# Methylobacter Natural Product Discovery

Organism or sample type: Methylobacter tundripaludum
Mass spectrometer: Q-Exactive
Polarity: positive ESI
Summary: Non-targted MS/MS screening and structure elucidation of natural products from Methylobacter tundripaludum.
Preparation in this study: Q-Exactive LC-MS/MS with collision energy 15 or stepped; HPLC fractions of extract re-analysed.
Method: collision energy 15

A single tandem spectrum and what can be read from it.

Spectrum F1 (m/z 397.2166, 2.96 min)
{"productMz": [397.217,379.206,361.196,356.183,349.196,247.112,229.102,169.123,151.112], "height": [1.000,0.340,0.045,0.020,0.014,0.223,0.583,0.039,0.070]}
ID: Formula only (level 4): ion C28H29O2+; adduct uncertain.
Fragment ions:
  151.112 C10H15O+
  169.123 C10H17O2+
  229.102 C18H13+
  247.112 C18H15O+
  361.196 C28H25+
  379.206 C28H27O+
  397.217 precursor
